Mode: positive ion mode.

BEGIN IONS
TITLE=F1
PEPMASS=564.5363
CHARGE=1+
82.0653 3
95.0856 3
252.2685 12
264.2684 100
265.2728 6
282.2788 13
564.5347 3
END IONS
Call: Level 3: Cer 18:1;O2/18:1 | C36H69NO3 | [M+H]+. RT = 391 s.
Annotated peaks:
m/z 564.5347 C36H70NO3+ precursor
m/z 282.2788 C18H36NO+
m/z 264.2684 C18H34N+
m/z 252.2685 C17H34N+

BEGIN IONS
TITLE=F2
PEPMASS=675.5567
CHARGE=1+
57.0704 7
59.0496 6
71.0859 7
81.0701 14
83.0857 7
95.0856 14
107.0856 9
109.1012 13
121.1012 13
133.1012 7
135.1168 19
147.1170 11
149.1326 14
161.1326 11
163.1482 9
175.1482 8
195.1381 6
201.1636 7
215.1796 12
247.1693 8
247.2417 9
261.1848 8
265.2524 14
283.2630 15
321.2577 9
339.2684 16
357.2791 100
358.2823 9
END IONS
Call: Ion formula C42H75O6+; adduct and structure open. Confidence 0.90. RT = 395 s.
Annotated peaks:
m/z 357.2791 C24H37O2+
m/z 339.2684 C24H35O+
m/z 321.2577 C24H33+
m/z 283.2630 C18H35O2+
m/z 265.2524 C18H33O+
m/z 261.1848 C17H25O2+
m/z 247.2417 C18H31+
m/z 247.1693 C16H23O2+
m/z 215.1796 C16H23+
m/z 201.1636 C15H21+
m/z 195.1381 C12H19O2+
m/z 175.1482 C13H19+
m/z 163.1482 C12H19+
m/z 161.1326 C12H17+
m/z 149.1326 C11H17+
m/z 147.1170 C11H15+
m/z 109.1012 C8H13+
m/z 107.0856 C8H11+
m/z 95.0856 C7H11+
m/z 83.0857 C6H11+
m/z 81.0701 C6H9+
m/z 71.0859 C5H11+
m/z 59.0496 C3H7O+
m/z 57.0704 C4H9+

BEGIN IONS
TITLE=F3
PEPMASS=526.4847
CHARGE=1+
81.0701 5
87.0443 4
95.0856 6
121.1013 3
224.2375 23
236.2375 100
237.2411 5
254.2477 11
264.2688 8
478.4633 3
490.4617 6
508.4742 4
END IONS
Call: Ion formula C32H64NO4+; adduct and structure open. Confidence 0.93. RT = 400 s.
Annotated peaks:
m/z 490.4617 C32H60NO2+ loss of 2 H2O
m/z 264.2688 C18H34N+
m/z 254.2477 C16H32NO+
m/z 236.2375 C16H30N+
m/z 224.2375 C15H30N+
m/z 95.0856 C7H11+
m/z 81.0701 C6H9+

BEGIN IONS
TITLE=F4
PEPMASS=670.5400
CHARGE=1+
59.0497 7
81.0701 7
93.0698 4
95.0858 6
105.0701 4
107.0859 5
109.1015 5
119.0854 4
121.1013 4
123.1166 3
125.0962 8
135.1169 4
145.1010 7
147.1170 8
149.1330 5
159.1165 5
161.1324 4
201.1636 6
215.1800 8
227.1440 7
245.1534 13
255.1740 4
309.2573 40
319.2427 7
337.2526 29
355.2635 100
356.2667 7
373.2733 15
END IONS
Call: C42H72NO5+; most likely C42H68O5 as [M+NH4]+. No structure assigned. Class: Steroids and steroid derivatives. Confidence 0.97. RT = 400 s.
Possible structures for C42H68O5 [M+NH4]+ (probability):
CCCCCC=CCC=CCCCCCCCC(=O)OC1CCC2(C)C(CCC3C2CC(=O)C2(C)C(C(C)CCC(=O)O)CCC32)C1 (in silico): 0.17
none of these: 0.83
Annotated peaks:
m/z 373.2733 C24H37O3+
m/z 355.2635 C24H35O2+
m/z 337.2526 C24H33O+
m/z 319.2427 C24H31+
m/z 309.2573 C23H33+
m/z 245.1534 C16H21O2+
m/z 227.1440 C16H19O+
m/z 215.1800 C16H23+
m/z 201.1636 C15H21+
m/z 161.1324 C12H17+
m/z 159.1165 C12H15+
m/z 149.1330 C11H17+
m/z 147.1170 C11H15+
m/z 145.1010 C11H13+
m/z 125.0962 C8H13O+
m/z 119.0854 C9H11+
m/z 109.1015 C8H13+
m/z 107.0859 C8H11+
m/z 95.0858 C7H11+
m/z 81.0701 C6H9+
m/z 59.0497 C3H7O+

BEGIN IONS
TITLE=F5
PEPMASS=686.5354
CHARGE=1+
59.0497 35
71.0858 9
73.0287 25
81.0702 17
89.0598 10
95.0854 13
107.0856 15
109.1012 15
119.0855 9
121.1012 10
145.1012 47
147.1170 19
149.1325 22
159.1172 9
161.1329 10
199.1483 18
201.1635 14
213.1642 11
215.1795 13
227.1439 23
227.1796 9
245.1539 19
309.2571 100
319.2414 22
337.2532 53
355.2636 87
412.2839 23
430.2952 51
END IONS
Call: C42H72NO6+; most likely C42H71NO6 as [M+H]+. No structure assigned. Class: Steroids and steroid derivatives. Confidence 0.93. RT = 409 s.
Possible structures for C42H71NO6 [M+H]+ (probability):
CCCCCCCCCCCCCCCC(=O)OC1CCC2(C)C(CCC3C2CC(=O)C2(C)C(C(C)CCC(=O)NCC(=O)O)CCC32)C1 (in silico): 0.18
none of these: 0.82
Annotated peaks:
m/z 430.2952 C26H40NO4+
m/z 412.2839 C26H38NO3+
m/z 355.2636 C24H35O2+
m/z 337.2532 C24H33O+
m/z 319.2414 C24H31+
m/z 309.2571 C23H33+
m/z 245.1539 C16H21O2+
m/z 227.1796 C17H23+
m/z 227.1439 C16H19O+
m/z 215.1795 C16H23+
m/z 213.1642 C16H21+
m/z 201.1635 C15H21+
m/z 199.1483 C15H19+
m/z 161.1329 C12H17+
m/z 159.1172 C12H15+
m/z 149.1325 C11H17+
m/z 147.1170 C11H15+
m/z 145.1012 C11H13+
m/z 119.0855 C9H11+
m/z 109.1012 C8H13+
m/z 107.0856 C8H11+
m/z 95.0854 C7H11+
m/z 81.0702 C6H9+
m/z 73.0287 C3H5O2+
m/z 71.0858 C5H11+
m/z 59.0497 C3H7O+

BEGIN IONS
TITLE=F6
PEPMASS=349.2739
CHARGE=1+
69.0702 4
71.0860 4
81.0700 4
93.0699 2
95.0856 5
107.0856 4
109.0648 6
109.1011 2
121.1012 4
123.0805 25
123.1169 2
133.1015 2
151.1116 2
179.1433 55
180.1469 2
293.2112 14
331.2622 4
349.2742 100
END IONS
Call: Ion formula C22H37O3+; adduct and structure open. Confidence 1.00. RT = 411 s.
Annotated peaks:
m/z 349.2742 C22H37O3+ precursor
m/z 331.2622 C22H35O2+ loss of H2O
m/z 293.2112 C18H29O3+ loss of C4H8
m/z 179.1433 C12H19O+ loss of C10H18O2
m/z 123.0805 C8H11O+
m/z 109.0648 C7H9O+
m/z 107.0856 C8H11+
m/z 95.0856 C7H11+
m/z 81.0700 C6H9+
m/z 71.0860 C5H11+
m/z 69.0702 C5H9+

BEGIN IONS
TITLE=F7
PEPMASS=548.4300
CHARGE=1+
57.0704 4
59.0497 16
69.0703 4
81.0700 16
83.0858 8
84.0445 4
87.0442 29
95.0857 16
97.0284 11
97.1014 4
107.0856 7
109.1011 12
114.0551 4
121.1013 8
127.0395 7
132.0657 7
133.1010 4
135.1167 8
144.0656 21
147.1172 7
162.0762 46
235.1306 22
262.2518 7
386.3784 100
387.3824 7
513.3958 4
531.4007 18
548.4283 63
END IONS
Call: Best ion formula, uncertain: C33H58NO5+. Confidence 0.78. RT = 413 s.
Annotated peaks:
m/z 548.4283 C33H58NO5+ precursor
m/z 513.3958 C33H53O4+ loss of H2O + NH3
m/z 386.3784 C27H48N+ loss of C6H10O5
m/z 262.2518 C18H32N+
m/z 162.0762 C6H12NO4+
m/z 147.1172 C11H15+
m/z 144.0656 C6H10NO3+
m/z 132.0657 C5H10NO3+
m/z 127.0395 C6H7O3+
m/z 114.0551 C5H8NO2+
m/z 109.1011 C8H13+
m/z 107.0856 C8H11+
m/z 97.0284 C5H5O2+
m/z 95.0857 C7H11+
m/z 87.0442 C4H7O2+
m/z 83.0858 C6H11+
m/z 81.0700 C6H9+
m/z 69.0703 C5H9+
m/z 59.0497 C3H7O+
m/z 57.0704 C4H9+

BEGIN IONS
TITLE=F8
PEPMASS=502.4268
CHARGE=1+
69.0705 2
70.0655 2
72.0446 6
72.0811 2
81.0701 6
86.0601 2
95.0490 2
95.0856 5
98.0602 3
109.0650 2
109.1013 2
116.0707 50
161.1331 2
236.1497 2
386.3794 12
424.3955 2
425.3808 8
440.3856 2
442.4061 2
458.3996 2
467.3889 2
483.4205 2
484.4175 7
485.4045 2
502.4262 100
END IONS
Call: Best formula C32H55NO3 as [M+H]+; not identified further. RT = 417 s.
Annotated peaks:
m/z 502.4262 C32H56NO3+ precursor
m/z 484.4175 C32H54NO2+ loss of H2O
m/z 458.3996 C30H52NO2+ loss of C2H4O
m/z 425.3808 C30H49O+ loss of C2H7NO2
m/z 386.3794 C27H48N+ loss of C5H8O3
m/z 116.0707 C5H10NO2+
m/z 98.0602 C5H8NO+
m/z 95.0856 C7H11+
m/z 81.0701 C6H9+
m/z 72.0446 C3H6NO+

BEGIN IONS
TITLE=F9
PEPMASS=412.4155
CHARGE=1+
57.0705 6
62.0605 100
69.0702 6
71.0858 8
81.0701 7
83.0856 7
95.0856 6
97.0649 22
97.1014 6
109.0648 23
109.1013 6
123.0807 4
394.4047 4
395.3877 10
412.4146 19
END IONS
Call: Fragments are those of a N-acylethanolamine. Mass fits NAE 24:0, C26H53NO2, as [M+H]+. RT = 419 s.
Annotated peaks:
m/z 412.4146 C26H54NO2+ precursor
m/z 395.3877 C26H51O2+ loss of NH3
m/z 394.4047 C26H52NO+ loss of H2O
m/z 109.1013 C8H13+
m/z 109.0648 C7H9O+
m/z 97.1014 C7H13+
m/z 97.0649 C6H9O+
m/z 95.0856 C7H11+
m/z 83.0856 C6H11+
m/z 81.0701 C6H9+
m/z 71.0858 C5H11+
m/z 69.0702 C5H9+
m/z 62.0605 C2H8NO+
m/z 57.0705 C4H9+

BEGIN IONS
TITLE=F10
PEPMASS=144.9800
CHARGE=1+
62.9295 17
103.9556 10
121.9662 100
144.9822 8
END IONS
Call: Unknown. RT = 421 s

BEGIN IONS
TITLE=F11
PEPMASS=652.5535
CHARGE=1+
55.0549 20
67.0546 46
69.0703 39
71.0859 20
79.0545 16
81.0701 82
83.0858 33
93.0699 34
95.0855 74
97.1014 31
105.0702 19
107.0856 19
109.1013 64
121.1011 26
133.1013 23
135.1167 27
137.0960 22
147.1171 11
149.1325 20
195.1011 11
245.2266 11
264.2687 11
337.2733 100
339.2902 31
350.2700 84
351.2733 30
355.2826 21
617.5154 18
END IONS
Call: Ion formula C39H74NO6+; adduct and structure open. Confidence 0.96. RT = 422 s.
Annotated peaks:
m/z 617.5154 C39H69O5+ loss of H2O + NH3
m/z 355.2826 C21H39O4+
m/z 350.2700 C21H36NO3+
m/z 339.2902 C21H39O3+
m/z 337.2733 C21H37O3+
m/z 264.2687 C18H34N+
m/z 245.2266 C18H29+
m/z 195.1011 C11H15O3+
m/z 149.1325 C11H17+
m/z 147.1171 C11H15+
m/z 137.0960 C9H13O+
m/z 109.1013 C8H13+
m/z 107.0856 C8H11+
m/z 105.0702 C8H9+
m/z 97.1014 C7H13+
m/z 95.0855 C7H11+
m/z 93.0699 C7H9+
m/z 83.0858 C6H11+
m/z 81.0701 C6H9+
m/z 79.0545 C6H7+
m/z 71.0859 C5H11+
m/z 69.0703 C5H9+
m/z 67.0546 C5H7+
m/z 55.0549 C4H7+

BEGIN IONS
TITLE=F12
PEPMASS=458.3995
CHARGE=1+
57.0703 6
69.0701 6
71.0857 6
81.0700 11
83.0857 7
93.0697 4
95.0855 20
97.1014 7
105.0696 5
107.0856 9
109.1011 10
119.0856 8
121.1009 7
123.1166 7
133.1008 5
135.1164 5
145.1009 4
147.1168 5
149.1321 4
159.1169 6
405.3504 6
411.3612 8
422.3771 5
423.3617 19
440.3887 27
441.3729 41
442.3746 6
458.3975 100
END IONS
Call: Ion formula C30H52NO2+; adduct and structure open. Confidence 1.00. RT = 424 s.
Annotated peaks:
m/z 458.3975 C30H52NO2+ precursor
m/z 441.3729 C30H49O2+ loss of NH3
m/z 440.3887 C30H50NO+ loss of H2O
m/z 423.3617 C30H47O+ loss of H2O + NH3
m/z 422.3771 C30H48N+ loss of 2 H2O
m/z 411.3612 C29H47O+ loss of CH5NO
m/z 405.3504 C30H45+ loss of 2 H2O + NH3
m/z 159.1169 C12H15+
m/z 149.1321 C11H17+
m/z 147.1168 C11H15+
m/z 145.1009 C11H13+
m/z 123.1166 C9H15+
m/z 119.0856 C9H11+
m/z 109.1011 C8H13+
m/z 107.0856 C8H11+
m/z 105.0696 C8H9+
m/z 97.1014 C7H13+
m/z 95.0855 C7H11+
m/z 93.0697 C7H9+
m/z 83.0857 C6H11+
m/z 81.0700 C6H9+
m/z 71.0857 C5H11+
m/z 69.0701 C5H9+
m/z 57.0703 C4H9+

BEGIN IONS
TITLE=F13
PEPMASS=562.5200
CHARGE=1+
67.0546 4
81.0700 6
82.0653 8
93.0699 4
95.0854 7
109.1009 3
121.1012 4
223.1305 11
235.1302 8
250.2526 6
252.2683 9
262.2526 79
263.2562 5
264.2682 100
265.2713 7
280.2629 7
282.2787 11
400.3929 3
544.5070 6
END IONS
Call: Cer 36:3;O2, C36H67NO3, [M+H]+; ceramide by its class-specific fragments. RT = 425 s.
Annotated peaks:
m/z 544.5070 C36H66NO2+ loss of H2O
m/z 282.2787 C18H36NO+
m/z 280.2629 C18H34NO+
m/z 264.2682 C18H34N+
m/z 262.2526 C18H32N+
m/z 252.2683 C17H34N+
m/z 250.2526 C17H32N+
m/z 95.0854 C7H11+
m/z 82.0653 C5H8N+
m/z 81.0700 C6H9+
m/z 67.0546 C5H7+

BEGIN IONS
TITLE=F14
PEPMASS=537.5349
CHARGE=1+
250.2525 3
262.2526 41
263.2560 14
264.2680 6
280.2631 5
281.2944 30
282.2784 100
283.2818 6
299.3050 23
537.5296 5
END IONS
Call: C34H69N2O2+; most likely C34H68N2O2 as [M+H]+. No structure assigned. Confidence 0.97. RT = 426 s.
Possible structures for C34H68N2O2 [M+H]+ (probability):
N-[2-(hexadecanoylamino)ethyl]hexadecanamide, CCCCCCCCCCCCCCCC(=O)NCCNC(=O)CCCCCCCCCCCCCCC: 0.45
2-hexyl-N-[2-(2-hexyldecanoylamino)ethyl]decanamide, CCCCCCCCC(CCCCCC)C(=O)NCCNC(=O)C(CCCCCC)CCCCCCCC: 0.04
none of these: 0.51
Annotated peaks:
m/z 537.5296 C34H69N2O2+ precursor
m/z 299.3050 C18H39N2O+
m/z 282.2784 C18H36NO+
m/z 281.2944 C18H37N2+
m/z 280.2631 C18H34NO+
m/z 264.2680 C18H34N+
m/z 262.2526 C18H32N+

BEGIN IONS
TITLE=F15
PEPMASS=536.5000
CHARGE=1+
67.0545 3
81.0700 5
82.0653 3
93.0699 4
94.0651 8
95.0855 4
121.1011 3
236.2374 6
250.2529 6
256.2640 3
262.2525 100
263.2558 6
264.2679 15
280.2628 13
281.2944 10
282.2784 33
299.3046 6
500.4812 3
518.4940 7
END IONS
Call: C34H66NO3+; most likely C34H65NO3 as [M+H]+. No structure assigned. Confidence 0.93. RT = 427 s.
Annotated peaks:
m/z 518.4940 C34H64NO2+ loss of H2O
m/z 282.2784 C18H36NO+
m/z 280.2628 C18H34NO+
m/z 264.2679 C18H34N+
m/z 262.2525 C18H32N+
m/z 250.2529 C17H32N+
m/z 236.2374 C16H30N+
m/z 94.0651 C6H8N+
m/z 81.0700 C6H9+

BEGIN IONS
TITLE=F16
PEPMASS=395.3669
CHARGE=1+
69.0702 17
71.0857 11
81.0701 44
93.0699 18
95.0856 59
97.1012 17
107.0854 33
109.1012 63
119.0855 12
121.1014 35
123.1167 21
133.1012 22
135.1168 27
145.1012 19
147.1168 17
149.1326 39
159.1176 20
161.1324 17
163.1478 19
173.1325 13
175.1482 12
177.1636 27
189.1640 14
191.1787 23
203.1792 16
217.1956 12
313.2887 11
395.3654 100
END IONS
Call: Ion formula C29H47+; adduct and structure open. Confidence 0.99. RT = 430 s.
Annotated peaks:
m/z 395.3654 C29H47+ precursor
m/z 313.2887 C23H37+ loss of C6H10
m/z 217.1956 C16H25+ loss of C13H22
m/z 203.1792 C15H23+ loss of C14H24
m/z 191.1787 C14H23+
m/z 189.1640 C14H21+
m/z 177.1636 C13H21+
m/z 175.1482 C13H19+
m/z 173.1325 C13H17+
m/z 163.1478 C12H19+
m/z 161.1324 C12H17+
m/z 159.1176 C12H15+
m/z 149.1326 C11H17+
m/z 147.1168 C11H15+
m/z 145.1012 C11H13+
m/z 123.1167 C9H15+
m/z 119.0855 C9H11+
m/z 109.1012 C8H13+
m/z 107.0854 C8H11+
m/z 97.1012 C7H13+
m/z 95.0856 C7H11+
m/z 93.0699 C7H9+
m/z 81.0701 C6H9+
m/z 71.0857 C5H11+
m/z 69.0702 C5H9+

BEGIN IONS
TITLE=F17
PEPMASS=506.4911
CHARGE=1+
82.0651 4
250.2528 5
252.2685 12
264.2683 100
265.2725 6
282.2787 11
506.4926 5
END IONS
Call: Level 3: Cer 18:1;O2/15:0 | C33H65NO3 | [M+H-H2O]+. RT = 433 s.
Annotated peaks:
m/z 506.4926 C33H64NO2+ precursor
m/z 282.2787 C18H36NO+
m/z 264.2683 C18H34N+
m/z 252.2685 C17H34N+
m/z 250.2528 C17H32N+

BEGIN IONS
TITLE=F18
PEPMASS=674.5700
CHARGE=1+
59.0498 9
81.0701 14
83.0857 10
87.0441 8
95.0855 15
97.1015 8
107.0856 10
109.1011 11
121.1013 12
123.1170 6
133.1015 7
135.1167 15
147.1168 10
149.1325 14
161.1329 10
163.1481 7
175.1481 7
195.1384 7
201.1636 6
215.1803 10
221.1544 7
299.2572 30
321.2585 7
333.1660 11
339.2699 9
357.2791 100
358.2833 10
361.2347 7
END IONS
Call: C42H76NO5+; most likely C42H72O5 as [M+NH4]+. No structure assigned. Confidence 0.90. RT = 448 s.
Possible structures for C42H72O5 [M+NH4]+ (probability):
CCCCCCCCC=CCCCCCCCC(=O)OC1CC2CC(O)CCC2(C)C2CCC3(C)C(C(C)CCC(=O)O)CCC3C12: 0.12
CCCCCCCCC=CCCCCCCCC(=O)OC1CCC2(C)C(C1)CC(O)C1C2CCC2(C)C(C(C)CCC(=O)O)CCC12 (in silico): 0.06
none of these: 0.82
Annotated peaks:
m/z 357.2791 C24H37O2+
m/z 339.2699 C24H35O+
m/z 321.2585 C24H33+
m/z 299.2572 C18H35O3+
m/z 221.1544 C14H21O2+
m/z 215.1803 C16H23+
m/z 201.1636 C15H21+
m/z 195.1384 C12H19O2+
m/z 175.1481 C13H19+
m/z 163.1481 C12H19+
m/z 161.1329 C12H17+
m/z 149.1325 C11H17+
m/z 147.1168 C11H15+
m/z 123.1170 C9H15+
m/z 109.1011 C8H13+
m/z 107.0856 C8H11+
m/z 97.1015 C7H13+
m/z 95.0855 C7H11+
m/z 87.0441 C4H7O2+
m/z 83.0857 C6H11+
m/z 81.0701 C6H9+
m/z 59.0498 C3H7O+

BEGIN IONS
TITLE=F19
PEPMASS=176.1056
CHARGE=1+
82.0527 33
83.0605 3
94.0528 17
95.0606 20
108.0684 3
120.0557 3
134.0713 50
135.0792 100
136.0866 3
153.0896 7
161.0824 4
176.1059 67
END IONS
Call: No annotation. RT = 448 s

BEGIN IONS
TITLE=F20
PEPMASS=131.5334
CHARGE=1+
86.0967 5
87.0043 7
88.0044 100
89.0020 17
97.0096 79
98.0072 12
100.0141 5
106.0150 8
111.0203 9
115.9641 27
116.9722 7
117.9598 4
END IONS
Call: No annotation. RT = 451 s

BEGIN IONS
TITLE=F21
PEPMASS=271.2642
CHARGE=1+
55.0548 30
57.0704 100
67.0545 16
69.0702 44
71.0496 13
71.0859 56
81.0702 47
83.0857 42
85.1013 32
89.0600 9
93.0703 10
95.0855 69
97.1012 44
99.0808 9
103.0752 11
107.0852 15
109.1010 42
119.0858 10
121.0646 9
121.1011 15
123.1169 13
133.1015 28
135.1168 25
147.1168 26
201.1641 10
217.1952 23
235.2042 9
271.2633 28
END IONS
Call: C17H35O2+; most likely C17H34O2 as [M+H]+. No structure assigned. Confidence 0.91. RT = 522 s.
Possible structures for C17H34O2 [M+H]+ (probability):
Methyl hexadecanoate, CCCCCCCCCCCCCCCC(=O)OC: 0.29
none of these: 0.71
Annotated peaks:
m/z 271.2633 C17H35O2+ precursor
m/z 123.1169 C9H15+ loss of C8H20O2
m/z 109.1010 C8H13+ loss of C9H22O2
m/z 107.0852 C8H11+ loss of C9H24O2
m/z 103.0752 C5H11O2+ loss of C12H24
m/z 99.0808 C6H11O+ loss of C11H24O
m/z 97.1012 C7H13+ loss of C10H22O2
m/z 95.0855 C7H11+ loss of C10H24O2
m/z 93.0703 C7H9+ loss of C10H26O2
m/z 85.1013 C6H13+ loss of C11H22O2
m/z 83.0857 C6H11+ loss of C11H24O2
m/z 81.0702 C6H9+ loss of C11H26O2
m/z 71.0859 C5H11+
m/z 71.0496 C4H7O+
m/z 69.0702 C5H9+
m/z 67.0545 C5H7+
m/z 57.0704 C4H9+
m/z 55.0548 C4H7+

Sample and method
Species: Homo sapiens
Instrument: Q Exactive
Material: feces
Extract: ethanol-water (9:1)
Clinical group: healthy
Method: C18 positive ESI, Q Exactive
Dataset: Amerindians UrbanizationGradient
MassIVE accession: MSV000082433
